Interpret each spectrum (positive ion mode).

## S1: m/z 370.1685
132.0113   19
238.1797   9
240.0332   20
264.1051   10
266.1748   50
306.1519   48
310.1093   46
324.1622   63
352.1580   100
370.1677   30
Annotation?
Ion C18H28NO5S+, likely [M+H]+ of C18H27NO5S; structure open. Likely class: Carboxylic acids and derivatives. Retention 5.0 min.
Assigned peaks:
  370.1677: C18H28NO5S+ (precursor)
  352.1580: C18H26NO4S+ (loss of H2O)
  324.1622: C17H26NO3S+ (loss of CH2O2)
  306.1519: C17H24NO2S+ (loss of CH2O2 + H2O)
  266.1748: C15H24NO3+
  264.1051: C14H18NO2S+
  240.0332: C10H10NO4S+
  238.1797: C14H24NO2+
  132.0113: C4H6NO2S+

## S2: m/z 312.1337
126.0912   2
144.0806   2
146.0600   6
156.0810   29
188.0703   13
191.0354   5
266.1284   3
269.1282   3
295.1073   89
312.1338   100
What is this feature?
Ion C17H18N3O3+, likely [M+H]+ of C17H17N3O3; structure open. Retention 3.2 min.
Assigned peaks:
  312.1338: C17H18N3O3+ (precursor)
  295.1073: C17H15N2O3+ (loss of NH3)
  188.0703: C11H10NO2+
  156.0810: C11H10N+
  146.0600: C9H8NO+

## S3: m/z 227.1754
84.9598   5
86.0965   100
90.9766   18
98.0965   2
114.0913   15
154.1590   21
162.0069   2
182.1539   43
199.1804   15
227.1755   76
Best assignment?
Ion C12H23N2O2+, likely [M+H]+ of C12H22N2O2; structure open. Likely class: Carboxylic acids and derivatives. Retention 3.0 min.
Assigned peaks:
  227.1755: C12H23N2O2+ (precursor)
  199.1804: C11H23N2O+ (loss of CO)
  182.1539: C11H20NO+ (loss of CH3NO)
  154.1590: C10H20N+ (loss of C2H3NO2)
  114.0913: C6H12NO+
  86.0965: C5H12N+
Chance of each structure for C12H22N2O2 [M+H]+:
  51% Cyclo(L-leucyl-leucyl), CC(C)CC1NC(=O)C(CC(C)C)NC1=O
  4% Cyclo-(Leu-Ile), CCC(C)C1N=C(O)C(CC(C)C)N=C1O
  45% something else

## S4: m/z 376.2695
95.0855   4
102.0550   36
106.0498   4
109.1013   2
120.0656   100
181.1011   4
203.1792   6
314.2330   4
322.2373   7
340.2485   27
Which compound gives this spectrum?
Ion C19H38NO6+, likely [M+H]+ of C19H37NO6; structure open. Retention 3.3 min.
Assigned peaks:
  340.2485: C19H34NO4+ (loss of 2 H2O)
  322.2373: C19H32NO3+ (loss of 3 H2O)
  203.1792: C15H23+
  120.0656: C4H10NO3+
  106.0498: C3H8NO3+
  102.0550: C4H8NO2+
  95.0855: C7H11+

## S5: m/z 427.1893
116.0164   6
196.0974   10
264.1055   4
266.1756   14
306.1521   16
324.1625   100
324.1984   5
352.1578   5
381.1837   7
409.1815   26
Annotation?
Ion C20H31N2O6S+, likely [M+H]+ of C20H30N2O6S; structure open. Likely class: Carboxylic acids and derivatives. Retention 4.8 min.
Assigned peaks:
  381.1837: C19H29N2O4S+ (loss of CH2O2)
  352.1578: C18H26NO4S+ (loss of C2H5NO2)
  324.1984: C18H30NO2S+
  324.1625: C17H26NO3S+
  306.1521: C17H24NO2S+
  266.1756: C15H24NO3+
  264.1055: C14H18NO2S+
  196.0974: C10H14NO3+
  116.0164: C4H6NOS+

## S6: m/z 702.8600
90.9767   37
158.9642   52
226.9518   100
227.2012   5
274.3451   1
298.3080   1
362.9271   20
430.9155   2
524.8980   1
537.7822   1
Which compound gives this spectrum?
Not annotated. Retention 7.1 min.

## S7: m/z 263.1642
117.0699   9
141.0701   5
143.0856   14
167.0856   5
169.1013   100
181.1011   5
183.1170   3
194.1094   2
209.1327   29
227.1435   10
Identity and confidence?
Ion formula C16H23O3+; adduct and structure open. Retention 4.3 min.
Assigned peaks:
  227.1435: C16H19O+ (loss of 2 H2O)
  209.1327: C16H17+ (loss of 3 H2O)
  181.1011: C14H13+ (loss of C2H10O3)
  169.1013: C13H13+ (loss of C3H10O3)
  167.0856: C13H11+ (loss of C3H12O3)
  143.0856: C11H11+
  141.0701: C11H9+
  117.0699: C9H9+

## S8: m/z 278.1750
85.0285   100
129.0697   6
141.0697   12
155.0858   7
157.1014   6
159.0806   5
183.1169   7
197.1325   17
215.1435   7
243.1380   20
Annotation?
Ion formula C16H24NO3+; adduct and structure open. Retention 4.2 min.
Assigned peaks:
  243.1380: C16H19O2+ (loss of H2O + NH3)
  215.1435: C15H19O+ (loss of CH5NO2)
  197.1325: C15H17+ (loss of CH7NO3)
  183.1169: C14H15+ (loss of C2H9NO3)
  159.0806: C11H11O+
  157.1014: C12H13+
  141.0697: C11H9+
  129.0697: C10H9+
  85.0285: C4H5O2+

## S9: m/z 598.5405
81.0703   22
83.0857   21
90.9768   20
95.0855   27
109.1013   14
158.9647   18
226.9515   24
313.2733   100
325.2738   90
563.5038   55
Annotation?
Lipid: DG 16:0_17:1 (C36H68O5, [M+NH4]+). Double-bond positions are not determined. Retention 7.4 min.
Assigned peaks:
  563.5038: C36H67O4+ (loss of H2O + NH3)
  325.2738: C20H37O3+
  313.2733: C19H37O3+
  109.1013: C8H13+
  95.0855: C7H11+
  83.0857: C6H11+
  81.0703: C6H9+

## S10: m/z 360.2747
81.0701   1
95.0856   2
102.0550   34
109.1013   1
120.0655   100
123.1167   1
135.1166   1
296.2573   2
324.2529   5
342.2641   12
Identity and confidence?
Ion C19H38NO5+, likely [M+H]+ of C19H37NO5; structure open. Likely class: Carboxylic acids and derivatives. Retention 4.3 min.
Assigned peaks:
  342.2641: C19H36NO4+ (loss of H2O)
  324.2529: C19H34NO3+ (loss of 2 H2O)
  120.0655: C4H10NO3+
  102.0550: C4H8NO2+
Chance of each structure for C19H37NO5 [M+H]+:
  9% CC(O)C(NC(=O)CCCCCCCCCCCCCCO)C(=O)O (in silico)
  5% CCCCCCCCCCCCC(O)CC(=O)NC(C(=O)O)C(C)O (in silico)
  3% 4-hydroxy-2-(3-hydroxypentadecanoylamino)butanoic acid, CCCCCCCCCCCCC(O)CC(=O)NC(CCO)C(=O)O (in silico)
  83% something else

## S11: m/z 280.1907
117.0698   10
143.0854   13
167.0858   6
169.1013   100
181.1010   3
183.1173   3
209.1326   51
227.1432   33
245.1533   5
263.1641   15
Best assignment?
Ion formula C16H26NO3+; adduct and structure open. Retention 4.3 min.
Assigned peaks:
  263.1641: C16H23O3+ (loss of NH3)
  245.1533: C16H21O2+ (loss of H2O + NH3)
  227.1432: C16H19O+ (loss of 2 H2O + NH3)
  209.1326: C16H17+ (loss of H9NO3)
  169.1013: C13H13+
  167.0858: C13H11+
  143.0854: C11H11+
  117.0698: C9H9+

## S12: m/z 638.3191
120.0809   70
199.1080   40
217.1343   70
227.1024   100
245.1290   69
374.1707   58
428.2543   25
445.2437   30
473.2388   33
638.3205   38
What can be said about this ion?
Ion C33H44N5O8+, likely [M+H]+ of C33H43N5O8; structure open. Retention 3.0 min.
Assigned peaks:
  638.3205: C33H44N5O8+ (precursor)
  473.2388: C24H33N4O6+
  445.2437: C23H33N4O5+
  428.2543: C24H34N3O4+
  374.1707: C19H24N3O5+
  245.1290: C14H17N2O2+
  227.1024: C10H15N2O4+
  217.1343: C13H17N2O+
  199.1080: C9H15N2O3+
  120.0809: C8H10N+

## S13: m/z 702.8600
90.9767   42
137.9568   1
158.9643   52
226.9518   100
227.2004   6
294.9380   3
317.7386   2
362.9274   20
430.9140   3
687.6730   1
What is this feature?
No annotation. Retention 7.3 min.

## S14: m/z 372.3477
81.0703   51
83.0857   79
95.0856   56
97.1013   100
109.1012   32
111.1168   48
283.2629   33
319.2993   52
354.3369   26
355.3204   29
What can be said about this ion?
Ion formula C22H46NO3+; adduct and structure open. Retention 5.3 min.
Assigned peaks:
  355.3204: C22H43O3+ (loss of NH3)
  354.3369: C22H44NO2+ (loss of H2O)
  319.2993: C22H39O+ (loss of 2 H2O + NH3)
  283.2629: C18H35O2+ (loss of C4H11NO)
  111.1168: C8H15+
  109.1012: C8H13+
  97.1013: C7H13+
  95.0856: C7H11+
  83.0857: C6H11+
  81.0703: C6H9+

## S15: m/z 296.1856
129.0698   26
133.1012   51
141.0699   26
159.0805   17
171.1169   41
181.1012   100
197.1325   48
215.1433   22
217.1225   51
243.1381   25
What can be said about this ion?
Ion formula C16H26NO4+; adduct and structure open. Retention 3.6 min.
Assigned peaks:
  243.1381: C16H19O2+ (loss of 2 H2O + NH3)
  217.1225: C14H17O2+ (loss of C2H9NO2)
  215.1433: C15H19O+ (loss of CH7NO3)
  197.1325: C15H17+ (loss of CH9NO4)
  181.1012: C14H13+
  171.1169: C13H15+
  159.0805: C11H11O+
  141.0699: C11H9+
  133.1012: C10H13+
  129.0698: C10H9+

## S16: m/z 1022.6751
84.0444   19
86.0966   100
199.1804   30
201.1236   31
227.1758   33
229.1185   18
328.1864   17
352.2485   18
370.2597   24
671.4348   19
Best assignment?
Ion C52H92N7O13+, likely [M+H]+ of C52H91N7O13; structure open. Likely class: Peptidomimetics. Retention 5.8 min.
Assigned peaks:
  328.1864: C15H26N3O5+
  229.1185: C10H17N2O4+
  227.1758: C12H23N2O2+
  201.1236: C9H17N2O3+
  199.1804: C11H23N2O+
  86.0966: C5H12N+
  84.0444: C4H6NO+
Chance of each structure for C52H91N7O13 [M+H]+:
  44% CC(C)CCCCCCCCCC1CC(=O)NC(CCC(=O)O)C(=O)NC(CC(C)C)C(=O)NC(CC(C)C)C(=O)NC(C(C)C)C(=O)NC(CC(=O)O)C(=O)NC(CC(C)C)C(=O)NC(C(C)C)C(=O)O1
  12% CCC(C)CCCCCCCCC1CC(=O)NC(CCC(=O)O)C(=O)NC(CC(C)C)C(=O)NC(CC(C)C)C(=O)NC(C(C)C)C(=O)NC(CC(=O)O)C(=O)NC(CC(C)C)C(=O)NC(C(C)C)C(=O)O1
  4% CCCCCCCCCCCCCC1OC(=O)C(CC(C)C)NC(=O)C(CC(C)C)NC(=O)C(CC(=O)O)NC(=O)C(C(C)C)NC(=O)C(CC(C)C)NC(=O)C(C(C)C)NC(=O)C(CCC(=O)O)NC1=O
  40% something else

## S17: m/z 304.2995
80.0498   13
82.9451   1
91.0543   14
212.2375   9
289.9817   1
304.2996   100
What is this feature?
Ion formula C21H38N+; adduct and structure open. Likely class: Benzene and substituted derivatives. Retention 7.7 min.
Assigned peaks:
  304.2996: C21H38N+ (precursor)
  212.2375: C14H30N+ (loss of C7H8)
  91.0543: C7H7+
  80.0498: C5H6N+

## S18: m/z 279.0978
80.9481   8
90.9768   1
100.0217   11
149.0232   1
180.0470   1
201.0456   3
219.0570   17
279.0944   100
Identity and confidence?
Unknown. Retention 4.2 min.

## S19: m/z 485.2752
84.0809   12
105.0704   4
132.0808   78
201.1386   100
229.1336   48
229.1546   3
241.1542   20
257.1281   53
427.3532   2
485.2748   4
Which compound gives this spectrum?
Ion formula C26H37N4O5+; adduct and structure open. Likely class: Carboxylic acids and derivatives. Retention 3.0 min.
Assigned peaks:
  485.2748: C26H37N4O5+ (precursor)
  257.1281: C15H17N2O2+
  241.1542: C12H21N2O3+
  229.1336: C14H17N2O+
  201.1386: C13H17N2+
  132.0808: C9H10N+
  84.0809: C5H10N+

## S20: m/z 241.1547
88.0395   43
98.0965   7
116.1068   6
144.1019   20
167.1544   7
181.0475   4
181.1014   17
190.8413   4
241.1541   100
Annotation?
Ion formula C12H21N2O3+; adduct and structure open. Likely class: Carboxylic acids and derivatives. Retention 3.2 min.
Assigned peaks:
  241.1541: C12H21N2O3+ (precursor)
  167.1544: C10H19N2+ (loss of C2H2O3)
  144.1019: C7H14NO2+ (loss of C5H7NO)
  116.1068: C6H14NO+
  98.0965: C6H12N+
  88.0395: C3H6NO2+

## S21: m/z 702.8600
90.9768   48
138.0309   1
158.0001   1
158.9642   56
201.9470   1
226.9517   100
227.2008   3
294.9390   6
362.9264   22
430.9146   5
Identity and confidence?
Unassigned. Retention 7.4 min.

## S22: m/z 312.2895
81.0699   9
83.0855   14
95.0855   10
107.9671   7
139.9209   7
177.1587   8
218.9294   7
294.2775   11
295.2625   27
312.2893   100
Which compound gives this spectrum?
Ion formula C19H38NO2+; adduct and structure open. Retention 5.5 min.
Assigned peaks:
  312.2893: C19H38NO2+ (precursor)
  295.2625: C19H35O2+ (loss of NH3)
  95.0855: C7H11+
  83.0855: C6H11+
  81.0699: C6H9+

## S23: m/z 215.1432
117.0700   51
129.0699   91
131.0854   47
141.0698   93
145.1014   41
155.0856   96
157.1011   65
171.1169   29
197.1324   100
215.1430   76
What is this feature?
Ion formula C15H19O+; adduct and structure open. Retention 4.2 min.
Assigned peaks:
  215.1430: C15H19O+ (precursor)
  197.1324: C15H17+ (loss of H2O)
  171.1169: C13H15+ (loss of C2H4O)
  157.1011: C12H13+ (loss of C3H6O)
  155.0856: C12H11+ (loss of C3H8O)
  145.1014: C11H13+ (loss of C4H6O)
  141.0698: C11H9+ (loss of C4H10O)
  131.0854: C10H11+ (loss of C5H8O)
  129.0699: C10H9+ (loss of C5H10O)
  117.0700: C9H9+ (loss of C6H10O)

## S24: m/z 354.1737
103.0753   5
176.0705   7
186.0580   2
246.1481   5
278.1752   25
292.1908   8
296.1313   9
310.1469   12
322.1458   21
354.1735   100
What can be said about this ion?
Ion C18H28NO4S+, likely [M+H]+ of C18H27NO4S; structure open. Retention 5.2 min.
Assigned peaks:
  354.1735: C18H28NO4S+ (precursor)
  322.1458: C17H24NO3S+ (loss of CH4O)
  310.1469: C16H24NO3S+ (loss of C2H4O)
  296.1313: C15H22NO3S+ (loss of C3H6O)
  292.1908: C17H26NO3+ (loss of CH2OS)
  278.1752: C16H24NO3+ (loss of C2H4OS)
  246.1481: C15H20NO2+
  186.0580: C8H12NO2S+
  176.0705: C10H10NO2+
  103.0753: C5H11O2+

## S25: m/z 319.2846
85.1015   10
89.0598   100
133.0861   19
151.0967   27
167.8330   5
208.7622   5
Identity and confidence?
Ion formula C18H39O4+; adduct and structure open. Likely class: Organooxygen compounds. Retention 5.5 min.
Assigned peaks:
  151.0967: C6H15O4+
  85.1015: C6H13+

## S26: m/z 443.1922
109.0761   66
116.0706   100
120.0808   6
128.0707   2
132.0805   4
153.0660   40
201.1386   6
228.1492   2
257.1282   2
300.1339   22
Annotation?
Ion C22H27N4O6+, likely [M+H]+ of C22H26N4O6; structure open. Retention 2.9 min.
Assigned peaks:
  300.1339: C16H18N3O3+
  201.1386: C13H17N2+
  153.0660: C7H9N2O2+
  132.0805: C9H10N+
  120.0808: C8H10N+
  116.0706: C5H10NO2+
  109.0761: C6H9N2+

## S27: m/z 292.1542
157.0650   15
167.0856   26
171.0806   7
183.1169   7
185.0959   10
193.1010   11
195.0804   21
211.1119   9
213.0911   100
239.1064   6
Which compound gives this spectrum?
Ion C16H22NO4+, likely [M+NH4]+ of C16H18O4; structure open. Retention 3.9 min.
Assigned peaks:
  239.1064: C16H15O2+ (loss of 2 H2O + NH3)
  213.0911: C14H13O2+ (loss of C2H9NO2)
  211.1119: C15H15O+ (loss of CH7NO3)
  195.0804: C14H11O+ (loss of C2H11NO3)
  193.1010: C15H13+ (loss of CH9NO4)
  185.0959: C13H13O+
  183.1169: C14H15+
  171.0806: C12H11O+
  167.0856: C13H11+
  157.0650: C11H9O+

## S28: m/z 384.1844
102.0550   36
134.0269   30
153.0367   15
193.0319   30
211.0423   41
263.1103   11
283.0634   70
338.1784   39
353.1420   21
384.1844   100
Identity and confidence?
Tentative composition C19H30NO5S+. Retention 3.9 min.
Assigned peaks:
  384.1844: C19H30NO5S+ (precursor)
  353.1420: C18H25O5S+ (loss of CH5N)
  338.1784: C18H28NO3S+ (loss of CH2O2)
  283.0634: C13H15O5S+
  263.1103: C15H19O2S+
  211.0423: C10H11O3S+
  193.0319: C10H9O2S+
  153.0367: C8H9OS+
  134.0269: C4H8NO2S+
  102.0550: C4H8NO2+

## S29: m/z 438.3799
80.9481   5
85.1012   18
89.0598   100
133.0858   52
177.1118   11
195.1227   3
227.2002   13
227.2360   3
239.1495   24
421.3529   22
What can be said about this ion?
Ion C23H52NO6+, likely [M+NH4]+ of C23H48O6; structure open. Likely class: Organooxygen compounds. Retention 5.6 min.
Assigned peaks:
  421.3529: C23H49O6+ (loss of NH3)
  239.1495: C10H23O6+
  227.2002: C14H27O2+
  85.1012: C6H13+
Chance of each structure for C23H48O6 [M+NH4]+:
  30% 2-[2-[2-[2-(2-tridecoxyethoxy)ethoxy]ethoxy]ethoxy]ethanol, CCCCCCCCCCCCCOCCOCCOCCOCCOCCO
  70% something else

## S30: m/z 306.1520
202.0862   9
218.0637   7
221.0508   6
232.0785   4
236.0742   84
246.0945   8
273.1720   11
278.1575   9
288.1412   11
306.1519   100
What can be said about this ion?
Ion C17H24NO2S+; neutral C17H23NO2S, RDBE 7; structure open. Retention 5.6 min.
Assigned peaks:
  306.1519: C17H24NO2S+ (precursor)
  288.1412: C17H22NOS+ (loss of H2O)
  278.1575: C16H24NOS+ (loss of CO)
  273.1720: C17H23NO2+•
  246.0945: C14H16NOS+ (loss of C3H8O)
  236.0742: C12H14NO2S+ (loss of C5H10)
  232.0785: C13H14NOS+ (loss of C4H10O)
  218.0637: C12H12NOS+ (loss of C5H12O)
  202.0862: C12H12NO2+

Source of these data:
Listed for the study as a whole: Pseudomonas, Bacillus
Instrument: Q Exactive
Time: 96 h
Medium: LB agar
Study: Pseud Bac timecourse 2
